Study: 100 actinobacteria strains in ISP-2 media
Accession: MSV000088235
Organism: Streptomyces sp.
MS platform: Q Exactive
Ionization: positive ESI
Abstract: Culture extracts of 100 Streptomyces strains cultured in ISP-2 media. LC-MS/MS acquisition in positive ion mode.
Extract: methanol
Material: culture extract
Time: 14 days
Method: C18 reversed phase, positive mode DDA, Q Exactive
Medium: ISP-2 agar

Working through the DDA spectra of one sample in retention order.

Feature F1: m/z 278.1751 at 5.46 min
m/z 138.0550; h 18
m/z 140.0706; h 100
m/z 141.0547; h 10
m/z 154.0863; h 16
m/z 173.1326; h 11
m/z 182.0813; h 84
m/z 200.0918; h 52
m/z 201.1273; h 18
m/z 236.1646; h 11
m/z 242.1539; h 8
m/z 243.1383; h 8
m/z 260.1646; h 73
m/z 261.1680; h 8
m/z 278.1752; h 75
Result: Composition C16H24NO3+; not identified further. Confidence 1.00.
Peaks: m/z 138.0550 C7H8NO2+; m/z 140.0706 C7H10NO2+; m/z 141.0547 C7H9O3+; m/z 154.0863 C8H12NO2+; m/z 173.1326 C13H17+; m/z 182.0813 C9H12NO3+ (loss of C7H12); m/z 201.1273 C14H17O+ (loss of C2H7NO2); m/z 236.1646 C14H22NO2+ (loss of C2H2O); m/z 242.1539 C16H20NO+ (loss of 2 H2O); m/z 243.1383 C16H19O2+ (loss of H2O + NH3); m/z 260.1646 C16H22NO2+ (loss of H2O); m/z 278.1752 precursor

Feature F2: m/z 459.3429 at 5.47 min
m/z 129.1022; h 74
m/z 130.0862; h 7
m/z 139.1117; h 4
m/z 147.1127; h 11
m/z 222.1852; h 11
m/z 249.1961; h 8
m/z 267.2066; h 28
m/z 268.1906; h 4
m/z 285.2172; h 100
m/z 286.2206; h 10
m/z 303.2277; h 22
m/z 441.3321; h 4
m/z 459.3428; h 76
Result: Ion C24H47N2O6+, likely [M+H]+ of C24H46N2O6; structure open. Likely class: Carboxylic acids and derivatives. Confidence 1.00.
Peaks: m/z 129.1022 C6H13N2O+; m/z 130.0862 C6H12NO2+; m/z 139.1117 C9H15O+; m/z 147.1127 C6H15N2O2+; m/z 222.1852 C14H24NO+; m/z 249.1961 C15H25N2O+; m/z 267.2066 C15H27N2O2+; m/z 268.1906 C15H26NO3+; m/z 285.2172 C15H29N2O3+; m/z 303.2277 C15H31N2O4+; m/z 441.3321 C24H45N2O5+ (loss of H2O); m/z 459.3428 precursor

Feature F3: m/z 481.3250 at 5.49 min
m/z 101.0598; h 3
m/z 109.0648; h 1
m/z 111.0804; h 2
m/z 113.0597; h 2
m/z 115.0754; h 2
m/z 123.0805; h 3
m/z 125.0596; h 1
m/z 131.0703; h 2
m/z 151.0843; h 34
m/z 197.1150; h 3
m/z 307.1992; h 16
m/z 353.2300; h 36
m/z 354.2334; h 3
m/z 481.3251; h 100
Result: Ion C24H46N2NaO6+, likely [M+Na]+ of C24H46N2O6; structure open. Likely class: Carboxylic acids and derivatives. This ion alone may not settle the call. Confidence 0.93.
Peaks: m/z 101.0598 C5H9O2+; m/z 111.0804 C7H11O+; m/z 113.0597 C6H9O2+; m/z 115.0754 C6H11O2+; m/z 123.0805 C8H11O+; m/z 131.0703 C6H11O3+; m/z 151.0843 C6H12N2NaO+; m/z 197.1150 C9H18NaO3+; m/z 307.1992 C15H28N2NaO3+; m/z 353.2300 C18H34NaO5+; m/z 481.3251 precursor

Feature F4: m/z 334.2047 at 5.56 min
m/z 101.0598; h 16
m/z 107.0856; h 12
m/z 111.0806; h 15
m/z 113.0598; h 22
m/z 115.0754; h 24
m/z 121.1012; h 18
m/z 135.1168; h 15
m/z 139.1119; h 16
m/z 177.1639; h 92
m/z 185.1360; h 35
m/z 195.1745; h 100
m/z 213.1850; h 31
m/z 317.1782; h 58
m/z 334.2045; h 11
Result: Composition C16H32NO4S+; not identified further. Likely class: Carboxylic acids and derivatives. Confidence 0.99.
Peaks: m/z 101.0598 C5H9O2+; m/z 107.0856 C8H11+; m/z 111.0806 C7H11O+; m/z 113.0598 C6H9O2+; m/z 115.0754 C6H11O2+; m/z 121.1012 C9H13+; m/z 135.1168 C10H15+; m/z 139.1119 C9H15O+; m/z 177.1639 C13H21+; m/z 185.1360 C11H21S+; m/z 195.1745 C13H23O+; m/z 213.1850 C13H25O2+; m/z 317.1782 C16H29O4S+ (loss of NH3); m/z 334.2045 precursor

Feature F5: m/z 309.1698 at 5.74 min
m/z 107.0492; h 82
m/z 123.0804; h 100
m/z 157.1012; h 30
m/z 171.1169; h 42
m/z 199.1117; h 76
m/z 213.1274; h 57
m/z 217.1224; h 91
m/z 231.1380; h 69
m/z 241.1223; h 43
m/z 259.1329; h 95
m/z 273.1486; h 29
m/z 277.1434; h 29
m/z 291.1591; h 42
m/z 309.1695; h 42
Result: Composition C17H25O5+; not identified further. Confidence 1.00.
Peaks: m/z 107.0492 C7H7O+; m/z 123.0804 C8H11O+; m/z 157.1012 C12H13+; m/z 171.1169 C13H15+; m/z 199.1117 C14H15O+; m/z 213.1274 C15H17O+ (loss of C2H8O4); m/z 217.1224 C14H17O2+ (loss of C3H8O3); m/z 231.1380 C15H19O2+ (loss of C2H6O3); m/z 241.1223 C16H17O2+ (loss of CH8O3); m/z 259.1329 C16H19O3+ (loss of CH6O2); m/z 273.1486 C17H21O3+ (loss of 2 H2O); m/z 277.1434 C16H21O4+ (loss of CH4O); m/z 291.1591 C17H23O4+ (loss of H2O); m/z 309.1695 precursor

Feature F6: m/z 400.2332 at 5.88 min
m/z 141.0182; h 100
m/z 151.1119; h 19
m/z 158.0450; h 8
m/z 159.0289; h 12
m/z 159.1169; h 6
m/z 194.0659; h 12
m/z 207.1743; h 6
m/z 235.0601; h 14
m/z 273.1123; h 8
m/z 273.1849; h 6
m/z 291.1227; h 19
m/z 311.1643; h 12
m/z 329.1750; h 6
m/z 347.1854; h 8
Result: Ion C20H34NO7+, likely [M+NH4]+ of C20H30O7; structure open. Likely class: Organooxygen compounds. Confidence 0.98.
Peaks: m/z 141.0182 C6H5O4+; m/z 151.1119 C10H15O+; m/z 158.0450 C6H8NO4+; m/z 159.0289 C6H7O5+; m/z 159.1169 C12H15+; m/z 194.0659 C6H12NO6+; m/z 207.1743 C14H23O+; m/z 273.1849 C18H25O2+; m/z 311.1643 C20H23O3+ (loss of H11NO4); m/z 329.1750 C20H25O4+ (loss of H9NO3); m/z 347.1854 C20H27O5+ (loss of 2 H2O + NH3)

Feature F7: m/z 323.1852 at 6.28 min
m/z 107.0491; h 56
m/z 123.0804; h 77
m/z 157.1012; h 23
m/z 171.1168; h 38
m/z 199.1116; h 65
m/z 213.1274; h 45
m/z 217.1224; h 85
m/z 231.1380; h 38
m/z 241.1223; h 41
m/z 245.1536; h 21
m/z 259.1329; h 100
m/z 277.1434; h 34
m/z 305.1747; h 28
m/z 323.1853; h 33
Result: Composition C18H27O5+; not identified further. Confidence 0.99.
Peaks: m/z 107.0491 C7H7O+; m/z 123.0804 C8H11O+; m/z 157.1012 C12H13+; m/z 171.1168 C13H15+; m/z 213.1274 C15H17O+; m/z 217.1224 C14H17O2+; m/z 231.1380 C15H19O2+ (loss of C3H8O3); m/z 241.1223 C16H17O2+ (loss of C2H10O3); m/z 245.1536 C16H21O2+ (loss of C2H6O3); m/z 259.1329 C16H19O3+ (loss of C2H8O2); m/z 277.1434 C16H21O4+ (loss of C2H6O); m/z 305.1747 C18H25O4+ (loss of H2O); m/z 323.1853 precursor

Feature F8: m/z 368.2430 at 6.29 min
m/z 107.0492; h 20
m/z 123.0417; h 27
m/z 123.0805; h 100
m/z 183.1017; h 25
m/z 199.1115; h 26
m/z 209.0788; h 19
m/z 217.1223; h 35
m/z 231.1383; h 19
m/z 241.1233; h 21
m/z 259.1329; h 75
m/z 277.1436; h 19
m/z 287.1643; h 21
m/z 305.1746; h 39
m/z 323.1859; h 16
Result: Composition C20H34NO5+; not identified further. Confidence 0.97.
Peaks: m/z 107.0492 C7H7O+; m/z 123.0805 C8H11O+; m/z 183.1017 C10H15O3+; m/z 199.1115 C14H15O+; m/z 287.1643 C18H23O3+ (loss of C2H11NO2); m/z 305.1746 C18H25O4+ (loss of C2H9NO); m/z 323.1859 C18H27O5+ (loss of C2H7N)
